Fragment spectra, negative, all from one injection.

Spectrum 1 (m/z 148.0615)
strong (>30%): 70.0299 [C3H4NO- loss of C2H6O3] 120.0665 [C4H10NO3- loss of CO]
medium (5-30%): 72.0455 [C3H6NO- loss of C2H4O3] 86.0251 [C3H4NO2- loss of C2H6O2] 88.0405 [C3H6NO2- loss of C2H4O2] 100.0401 [C4H6NO2- loss of CH4O2] 130.0499 148.0618 [C5H10NO4- precursor]
Result: Composition C5H10NO4-; not identified further. (p = 1.00). Eluted at 4.0 min. Collision energy 40.

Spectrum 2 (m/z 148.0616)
strong (>30%): 70.0299 [C3H4NO- loss of C2H6O3] 120.0667 [C4H10NO3- loss of CO]
medium (5-30%): 72.0455 [C3H6NO- loss of C2H4O3] 86.0252 [C3H4NO2- loss of C2H6O2] 88.0407 [C3H6NO2- loss of C2H4O2] 100.0405 [C4H6NO2- loss of CH4O2] 130.0510 [C5H8NO3- loss of H2O] 148.0618 [C5H10NO4- precursor]
weak (<5%): 59.0135 [C2H3O2- loss of C3H7NO2] 79.0312
Result: Composition C5H10NO4-; not identified further. (p = 1.00). Eluted at 3.6 min. Collision energy 40.

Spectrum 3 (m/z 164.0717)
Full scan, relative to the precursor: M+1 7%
strong (>30%): 72.0092 [C2H2NO2- loss of C7H8] 103.0553 [C8H7- loss of CH3NO2] 147.0453 [C9H7O2- loss of NH3] 164.0719 [C9H10NO2- precursor]
medium (5-30%): 91.0552 [C7H7- loss of C2H3NO2] 93.0347 [C6H5O- loss of C3H5NO]
Result: [M-H]- of C9H11NO2: Phenylalanine, NC(Cc1ccccc1)C(=O)O, or an isomer much like it. Likely class: Carboxylic acids and derivatives. (p = 0.94). Eluted at 4.1 min. Collision energy 40.
Ranked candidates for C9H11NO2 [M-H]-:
  48% Phenylalanine, NC(Cc1ccccc1)C(=O)O
  52% none of these

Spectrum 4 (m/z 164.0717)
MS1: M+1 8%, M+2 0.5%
strong (>30%): 72.0091 [C2H2NO2- loss of C7H8] 103.0551 [C8H7- loss of CH3NO2] 147.0452 [C9H7O2- loss of NH3] 164.0720 [C9H10NO2- precursor]
medium (5-30%): 91.0554 [C7H7- loss of C2H3NO2]
Result: [M-H]- of C9H11NO2: Phenylalanine, NC(Cc1ccccc1)C(=O)O, or an isomer much like it. (p = 0.95). Eluted at 3.7 min. Collision energy 40.
Ranked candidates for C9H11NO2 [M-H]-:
  48% Phenylalanine, NC(Cc1ccccc1)C(=O)O
  52% none of these

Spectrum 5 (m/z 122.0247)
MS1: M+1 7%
strong (>30%): 78.0351 [C5H4N- loss of CO2] 122.0247 [C6H4NO2- precursor]
medium (5-30%): 94.0299 [C5H4NO- loss of CO]
Result: Ion C6H4NO2-, likely [M-H]- of C6H5NO2; structure open. (p = 0.99). Eluted at 3.7 min. Collision energy 40.
Ranked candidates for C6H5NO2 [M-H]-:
  18% nicotinic acid, O=C(O)c1cccnc1
  6% Isonicotinic acid, O=C(O)c1ccncc1
  4% 3,4-didehydro-1,2-dihydropyridine-6-carboxylic acid, O=C(O)C1=CC#CCN1
  72% none of these

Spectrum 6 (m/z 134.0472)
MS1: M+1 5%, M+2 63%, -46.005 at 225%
strong (>30%): 134.0473 [C5H4N5- precursor]
medium (5-30%): 107.0361 [C4H3N4- loss of HCN]
weak (<5%): 107.0503
Result: Composition C5H4N5-; not identified further. (p = 1.00). Eluted at 3.6 min. Collision energy 40.

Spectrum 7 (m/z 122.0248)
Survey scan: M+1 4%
strong (>30%): 78.0351 [C5H4N- loss of CO2] 122.0246 [C6H4NO2- precursor]
medium (5-30%): 94.0297 [C5H4NO- loss of CO]
Result: Ion C6H4NO2-, likely [M-H]- of C6H5NO2; structure open. (p = 0.99). Eluted at 3.4 min. Collision energy 40.
Ranked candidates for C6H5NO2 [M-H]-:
  18% nicotinic acid, O=C(O)c1cccnc1
  6% Isonicotinic acid, O=C(O)c1ccncc1
  4% 3,4-didehydro-1,2-dihydropyridine-6-carboxylic acid, O=C(O)C1=CC#CCN1
  72% none of these

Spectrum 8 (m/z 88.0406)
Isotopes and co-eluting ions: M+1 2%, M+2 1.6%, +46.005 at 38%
strong (>30%): 88.0406 [C3H6NO2- precursor]
medium (5-30%): 71.0139 [C3H3O2- loss of NH3]
weak (<5%): 55.0731 59.0136 [C2H3O2- loss of CH3N] 64.0053
Result: Ion C3H6NO2-, likely [M-H]- of C3H7NO2; structure open. (p = 0.97). Eluted at 4.0 min. Collision energy 40.
Ranked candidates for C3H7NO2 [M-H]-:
  17% beta-Alanine, NCCC(=O)O
  17% Alanine, CC(N)C(=O)O
  4% Lactamide, CC(O)C(N)=O
  62% none of these

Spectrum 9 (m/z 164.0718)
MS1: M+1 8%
strong (>30%): 72.0091 [C2H2NO2- loss of C7H8] 147.0453 [C9H7O2- loss of NH3] 164.0718 [C9H10NO2- precursor]
medium (5-30%): 103.0552 [C8H7- loss of CH3NO2]
Result: [M-H]- of C9H11NO2: Phenylalanine, NC(Cc1ccccc1)C(=O)O, or an isomer much like it. (p = 0.95). Eluted at 3.3 min. Collision energy 40.
Ranked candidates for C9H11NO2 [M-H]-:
  48% Phenylalanine, NC(Cc1ccccc1)C(=O)O
  52% none of these

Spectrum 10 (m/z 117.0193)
strong (>30%): 73.0296 [C3H5O2- loss of CO2]
medium (5-30%): 59.0136 [C2H3O2- loss of C2H2O2] 71.0503 72.0091 74.0249 75.0089 [C2H3O3- loss of C2H2O] 99.0090 [C4H3O3- loss of H2O] 117.0194 [C4H5O4- precursor]
Result: Composition C4H5O4-; not identified further. (p = 1.00). Eluted at 3.5 min. Collision energy 40.

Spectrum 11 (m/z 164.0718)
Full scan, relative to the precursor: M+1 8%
strong (>30%): 72.0091 [C2H2NO2- loss of C7H8] 93.0345 [C6H5O- loss of C3H5NO] 103.0554 [C8H7- loss of CH3NO2] 147.0452 [C9H7O2- loss of NH3] 164.0717 [C9H10NO2- precursor]
medium (5-30%): 121.0659 [C8H9O- loss of HNCO]
Result: [M-H]- of C9H11NO2: Phenylalanine, NC(Cc1ccccc1)C(=O)O, or an isomer much like it. Likely class: Carboxylic acids and derivatives. (p = 0.92). Eluted at 3.9 min. Collision energy 40.
Ranked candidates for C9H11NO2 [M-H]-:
  46% Phenylalanine, NC(Cc1ccccc1)C(=O)O
  54% none of these

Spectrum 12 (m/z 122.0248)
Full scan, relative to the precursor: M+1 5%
strong (>30%): 78.0351 [C5H4N- loss of CO2] 122.0247 [C6H4NO2- precursor]
weak (<5%): 93.0342
Result: Ion C6H4NO2-, likely [M-H]- of C6H5NO2; structure open. (p = 0.98). Eluted at 3.6 min. Collision energy 40.
Ranked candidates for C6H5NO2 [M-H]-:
  41% nicotinic acid, O=C(O)c1cccnc1
  9% Isonicotinic acid, O=C(O)c1ccncc1
  50% none of these

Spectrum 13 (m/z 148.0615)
strong (>30%): 70.0299 [C3H4NO- loss of C2H6O3] 120.0668 [C4H10NO3- loss of CO]
medium (5-30%): 72.0457 [C3H6NO- loss of C2H4O3] 86.0252 [C3H4NO2- loss of C2H6O2] 88.0408 [C3H6NO2- loss of C2H4O2] 100.0406 [C4H6NO2- loss of CH4O2] 105.0711 130.0510 [C5H8NO3- loss of H2O] 148.0620 [C5H10NO4- precursor]
weak (<5%): 133.1723
Result: Composition C5H10NO4-; not identified further. (p = 1.00). Eluted at 3.8 min. Collision energy 40.

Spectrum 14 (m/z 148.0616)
strong (>30%): 70.0299 [C3H4NO- loss of C2H6O3] 120.0666 [C4H10NO3- loss of CO]
medium (5-30%): 72.0454 [C3H6NO- loss of C2H4O3] 86.0250 [C3H4NO2- loss of C2H6O2] 88.0406 [C3H6NO2- loss of C2H4O2] 100.0403 [C4H6NO2- loss of CH4O2] 130.0510 [C5H8NO3- loss of H2O] 148.0619 [C5H10NO4- precursor]
weak (<5%): 109.9988
Result: Composition C5H10NO4-; not identified further. (p = 1.00). Eluted at 3.4 min. Collision energy 40.

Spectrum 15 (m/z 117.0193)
strong (>30%): 73.0296 [C3H5O2- loss of CO2] 117.0193 [C4H5O4- precursor]
medium (5-30%): 59.0136 [C2H3O2- loss of C2H2O2] 71.0503 72.0093 74.0250 75.0089 [C2H3O3- loss of C2H2O] 99.0089 [C4H3O3- loss of H2O]
Result: Composition C4H5O4-; not identified further. (p = 1.00). Eluted at 4.1 min. Collision energy 40.

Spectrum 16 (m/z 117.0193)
strong (>30%): 73.0296 [C3H5O2- loss of CO2] 117.0193 [C4H5O4- precursor]
medium (5-30%): 59.0137 [C2H3O2- loss of C2H2O2] 71.0502 72.0091 74.0247 75.0089 [C2H3O3- loss of C2H2O] 99.0087 [C4H3O3- loss of H2O]
Result: Composition C4H5O4-; not identified further. (p = 1.00). Eluted at 3.9 min. Collision energy 40.

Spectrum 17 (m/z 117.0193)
strong (>30%): 73.0296 [C3H5O2- loss of CO2]
medium (5-30%): 59.0137 [C2H3O2- loss of C2H2O2] 71.0503 72.0090 74.0249 75.0088 [C2H3O3- loss of C2H2O] 99.0086 [C4H3O3- loss of H2O] 117.0192 [C4H5O4- precursor]
Result: Composition C4H5O4-; not identified further. (p = 1.00). Eluted at 3.7 min. Collision energy 40.

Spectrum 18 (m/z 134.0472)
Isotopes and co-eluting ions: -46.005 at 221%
strong (>30%): 134.0473 [C5H4N5- precursor]
medium (5-30%): 107.0363 [C4H3N4- loss of HCN]
weak (<5%): 64.0818 92.0256 [C4H2N3- loss of CH2N2] 100.0913
Result: Composition C5H4N5-; not identified further. (p = 1.00). Eluted at 3.2 min. Collision energy 40.

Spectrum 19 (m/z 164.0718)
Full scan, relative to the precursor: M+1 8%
strong (>30%): 72.0092 [C2H2NO2- loss of C7H8] 103.0552 [C8H7- loss of CH3NO2] 147.0452 [C9H7O2- loss of NH3] 164.0716 [C9H10NO2- precursor]
medium (5-30%): 91.0557 [C7H7- loss of C2H3NO2]
Result: [M-H]- of C9H11NO2: Phenylalanine, NC(Cc1ccccc1)C(=O)O, or an isomer much like it. (p = 0.95). Eluted at 3.5 min. Collision energy 40.
Ranked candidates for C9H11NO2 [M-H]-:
  48% Phenylalanine, NC(Cc1ccccc1)C(=O)O
  52% none of these

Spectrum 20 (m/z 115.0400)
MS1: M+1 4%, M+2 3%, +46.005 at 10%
strong (>30%): 71.0139 [C3H3O2- loss of C2H4O] 74.0248
medium (5-30%): 71.0504 [C4H7O- loss of CO2] 72.0455 73.0410 115.0402 [C5H7O3- precursor]
Result: Ion C5H7O3-, likely [M-H]- of C5H8O3; structure open. (p = 0.99). Eluted at 4.1 min. Collision energy 40.
Ranked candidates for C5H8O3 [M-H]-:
  30% Hydroxyethyl acrylate, C=CC(=O)OCCO
  9% 3-ethenoxypropanoic acid, C=COCCC(=O)O
  4% 5-oxopentanoate, O=CCCCC(=O)O
  57% none of these

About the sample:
Species: Mus musculus
Instrument: Thermo Q Exactive Orbitrap
Material: T cells
Extract: 80% methanol
Run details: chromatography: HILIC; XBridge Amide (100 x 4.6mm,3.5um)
